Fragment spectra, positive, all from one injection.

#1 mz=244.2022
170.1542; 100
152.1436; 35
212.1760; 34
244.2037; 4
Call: Assigned ions: 212.1760 C11H22N3O+, 170.1542 C10H20NO+, 152.1436 C10H18N+. Composition C12H26N3O2+; not identified further. Eluted at 5.2 min.

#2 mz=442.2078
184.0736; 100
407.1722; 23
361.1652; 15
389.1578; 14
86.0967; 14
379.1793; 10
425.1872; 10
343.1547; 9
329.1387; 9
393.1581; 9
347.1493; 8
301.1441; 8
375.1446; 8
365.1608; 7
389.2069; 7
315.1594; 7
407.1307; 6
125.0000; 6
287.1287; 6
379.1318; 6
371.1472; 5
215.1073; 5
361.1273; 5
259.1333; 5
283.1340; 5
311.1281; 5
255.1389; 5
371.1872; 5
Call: No confident match or formula. Eluted at 5.9 min.

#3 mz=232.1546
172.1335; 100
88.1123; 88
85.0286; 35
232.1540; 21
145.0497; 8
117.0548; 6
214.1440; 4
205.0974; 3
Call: Fragments: 172.1335 C9H18NO2+, 88.1123 C5H14N+, 85.0286 C4H5O2+. Composition C11H22NO4+; not identified further. Eluted at 5.1 min.

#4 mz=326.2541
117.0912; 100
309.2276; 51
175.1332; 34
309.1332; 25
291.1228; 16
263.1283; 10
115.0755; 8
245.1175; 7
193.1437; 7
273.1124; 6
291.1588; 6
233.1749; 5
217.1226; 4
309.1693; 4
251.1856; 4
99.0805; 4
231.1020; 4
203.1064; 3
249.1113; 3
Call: Fragment formulas: 309.2276 C15H33O6+, 117.0912 C6H13O2+. Ion C15H36NO6+, likely [M+NH4]+ of C15H32O6; structure open. Class: Organooxygen compounds. Eluted at 5.3 min.

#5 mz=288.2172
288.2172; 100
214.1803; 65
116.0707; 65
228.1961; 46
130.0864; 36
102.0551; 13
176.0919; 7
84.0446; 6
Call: Composition C15H30NO4+; not identified further. Eluted at 5.5 min.

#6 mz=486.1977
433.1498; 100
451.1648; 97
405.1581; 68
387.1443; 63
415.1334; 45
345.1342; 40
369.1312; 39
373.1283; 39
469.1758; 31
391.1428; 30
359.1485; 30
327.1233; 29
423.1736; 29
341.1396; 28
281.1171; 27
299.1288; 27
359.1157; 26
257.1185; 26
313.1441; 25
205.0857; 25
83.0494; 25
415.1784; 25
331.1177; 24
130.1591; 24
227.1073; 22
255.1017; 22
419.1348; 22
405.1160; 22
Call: Peaks explained: 433.1498 C22H25O9+, 387.1443 C21H23O7+, 373.1283 C20H21O7+, 359.1485 C20H23O6+, 345.1342 C19H21O6+, 327.1233 C19H19O5+. Composition C22H32NO11+; not identified further. Eluted at 4.4 min.

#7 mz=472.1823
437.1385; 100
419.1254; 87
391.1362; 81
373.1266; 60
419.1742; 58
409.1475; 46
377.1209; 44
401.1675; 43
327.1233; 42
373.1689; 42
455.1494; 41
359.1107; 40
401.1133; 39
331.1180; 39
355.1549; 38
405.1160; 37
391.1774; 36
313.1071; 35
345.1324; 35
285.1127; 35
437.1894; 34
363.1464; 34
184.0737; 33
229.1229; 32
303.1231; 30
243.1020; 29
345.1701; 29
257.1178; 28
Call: No confident match or formula. Eluted at 4.4 min.

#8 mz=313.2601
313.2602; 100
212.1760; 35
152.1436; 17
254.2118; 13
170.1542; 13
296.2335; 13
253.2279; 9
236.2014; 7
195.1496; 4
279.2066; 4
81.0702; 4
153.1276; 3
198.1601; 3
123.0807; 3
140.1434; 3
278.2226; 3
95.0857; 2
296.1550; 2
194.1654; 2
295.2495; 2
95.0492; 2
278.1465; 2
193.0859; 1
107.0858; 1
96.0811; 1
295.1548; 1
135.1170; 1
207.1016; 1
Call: Assigned ions: 296.2335 C16H30N3O2+, 254.2118 C15H28NO2+, 253.2279 C15H29N2O+, 212.1760 C11H22N3O+, 170.1542 C10H20NO+, 152.1436 C10H18N+. Ion C16H33N4O2+, likely [M+H]+ of C16H32N4O2; structure open. Eluted at 5.9 min.

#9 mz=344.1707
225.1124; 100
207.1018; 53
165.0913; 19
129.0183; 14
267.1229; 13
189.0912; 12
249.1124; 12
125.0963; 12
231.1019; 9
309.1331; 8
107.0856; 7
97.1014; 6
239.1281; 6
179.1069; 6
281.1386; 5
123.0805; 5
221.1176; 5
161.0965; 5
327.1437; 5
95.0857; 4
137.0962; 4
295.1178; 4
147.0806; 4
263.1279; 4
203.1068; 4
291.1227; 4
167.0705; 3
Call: Ion C16H26NO7+, likely [M+NH4]+ of C16H22O7; structure open. Eluted at 5.8 min.

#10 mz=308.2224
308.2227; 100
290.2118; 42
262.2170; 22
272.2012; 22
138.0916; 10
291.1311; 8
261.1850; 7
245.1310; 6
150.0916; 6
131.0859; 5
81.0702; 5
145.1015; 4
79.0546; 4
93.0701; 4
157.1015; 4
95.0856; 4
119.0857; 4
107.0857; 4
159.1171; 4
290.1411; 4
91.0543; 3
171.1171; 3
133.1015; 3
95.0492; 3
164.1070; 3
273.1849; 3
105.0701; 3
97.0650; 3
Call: Composition C18H30NO3+; not identified further. Eluted at 5.1 min.

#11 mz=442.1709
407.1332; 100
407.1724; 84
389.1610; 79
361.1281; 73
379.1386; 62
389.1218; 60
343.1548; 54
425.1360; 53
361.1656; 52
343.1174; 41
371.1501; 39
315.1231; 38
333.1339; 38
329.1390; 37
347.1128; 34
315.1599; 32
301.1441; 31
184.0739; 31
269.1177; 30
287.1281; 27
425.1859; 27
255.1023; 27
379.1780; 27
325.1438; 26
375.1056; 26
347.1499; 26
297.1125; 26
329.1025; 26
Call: No confident match or formula. Eluted at 4.7 min.

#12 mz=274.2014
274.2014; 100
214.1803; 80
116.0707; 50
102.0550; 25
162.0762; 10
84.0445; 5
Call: Composition C14H28NO4+; not identified further. Class: Carboxylic acids and derivatives. Eluted at 4.9 min.

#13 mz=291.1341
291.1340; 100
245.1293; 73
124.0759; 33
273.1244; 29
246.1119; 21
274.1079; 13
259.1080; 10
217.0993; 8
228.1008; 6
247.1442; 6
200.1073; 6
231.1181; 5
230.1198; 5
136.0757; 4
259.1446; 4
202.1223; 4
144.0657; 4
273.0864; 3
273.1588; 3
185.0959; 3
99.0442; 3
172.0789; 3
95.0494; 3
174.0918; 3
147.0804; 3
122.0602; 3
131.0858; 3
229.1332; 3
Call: Assigned ions: 274.1079 C15H16NO4+, 273.1244 C15H17N2O3+, 259.1080 C14H15N2O3+, 246.1119 C14H16NO3+, 245.1293 C14H17N2O2+, 124.0759 C7H10NO+. Composition C15H19N2O4+; not identified further. Eluted at 3.9 min.

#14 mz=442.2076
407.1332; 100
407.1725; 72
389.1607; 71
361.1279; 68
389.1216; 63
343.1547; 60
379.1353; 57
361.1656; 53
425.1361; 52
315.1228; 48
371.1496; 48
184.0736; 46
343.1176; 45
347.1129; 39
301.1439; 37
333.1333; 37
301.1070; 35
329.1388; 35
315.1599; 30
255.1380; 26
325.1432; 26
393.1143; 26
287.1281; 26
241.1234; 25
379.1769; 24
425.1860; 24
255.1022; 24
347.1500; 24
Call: Not annotated. Eluted at 4.8 min.

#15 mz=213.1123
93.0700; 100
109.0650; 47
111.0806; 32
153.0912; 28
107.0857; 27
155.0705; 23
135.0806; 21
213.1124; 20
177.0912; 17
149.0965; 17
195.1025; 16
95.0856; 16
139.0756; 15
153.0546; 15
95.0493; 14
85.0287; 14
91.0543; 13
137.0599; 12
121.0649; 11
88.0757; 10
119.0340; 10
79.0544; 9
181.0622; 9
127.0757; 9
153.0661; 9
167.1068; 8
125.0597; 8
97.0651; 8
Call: Fragment formulas: 109.0650 C7H9O+, 93.0700 C7H9+. Composition C11H17O4+; not identified further. Eluted at 3.9 min.

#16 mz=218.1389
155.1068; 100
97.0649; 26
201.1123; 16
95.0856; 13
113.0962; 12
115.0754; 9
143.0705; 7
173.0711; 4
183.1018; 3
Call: Fragment formulas: 201.1123 C10H17O4+, 155.1068 C9H15O2+, 97.0649 C6H9O+. Composition C10H20NO4+; not identified further. Eluted at 4.3 min.

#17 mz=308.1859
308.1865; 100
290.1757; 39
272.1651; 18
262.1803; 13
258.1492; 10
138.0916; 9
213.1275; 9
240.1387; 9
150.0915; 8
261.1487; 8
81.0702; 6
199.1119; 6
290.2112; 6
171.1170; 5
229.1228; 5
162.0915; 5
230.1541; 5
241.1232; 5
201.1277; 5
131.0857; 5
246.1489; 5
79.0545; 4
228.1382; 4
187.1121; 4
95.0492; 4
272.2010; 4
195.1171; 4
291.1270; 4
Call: Assigned ions: 290.1757 C17H24NO3+, 272.1651 C17H22NO2+, 262.1803 C16H24NO2+. Ion C17H26NO4+, likely [M+H]+ of C17H25NO4; structure open. Eluted at 5.0 min.

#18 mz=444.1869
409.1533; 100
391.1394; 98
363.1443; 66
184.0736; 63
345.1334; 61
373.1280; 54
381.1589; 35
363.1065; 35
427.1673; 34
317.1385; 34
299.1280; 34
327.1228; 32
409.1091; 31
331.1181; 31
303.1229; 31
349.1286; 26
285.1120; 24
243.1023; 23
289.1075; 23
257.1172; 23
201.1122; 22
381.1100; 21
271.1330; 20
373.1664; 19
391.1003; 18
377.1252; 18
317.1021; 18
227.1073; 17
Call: Unknown. Eluted at 4.2 min.

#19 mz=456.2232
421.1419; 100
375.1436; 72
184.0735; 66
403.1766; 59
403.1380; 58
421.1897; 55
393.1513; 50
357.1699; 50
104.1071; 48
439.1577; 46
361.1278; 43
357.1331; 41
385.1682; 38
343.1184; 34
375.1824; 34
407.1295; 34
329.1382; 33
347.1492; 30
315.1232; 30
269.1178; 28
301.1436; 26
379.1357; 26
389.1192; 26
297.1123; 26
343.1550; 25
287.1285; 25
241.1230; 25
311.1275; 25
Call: No confident match or formula. Eluted at 5.2 min.

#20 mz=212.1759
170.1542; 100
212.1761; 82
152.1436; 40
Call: Fragment formulas: 170.1542 C10H20NO+, 152.1436 C10H18N+. Ion C11H22N3O+, likely [M+H]+ of C11H21N3O; structure open. Eluted at 5.2 min.

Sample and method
Source given for the study: Ocean Environmental Samples
Mass spectrometer: Q Exactive
Run details: method: Q Exactive
Dataset: 220420 EcoHABMBARI0421 EnvMetabOrbi
Keywords: Ocean
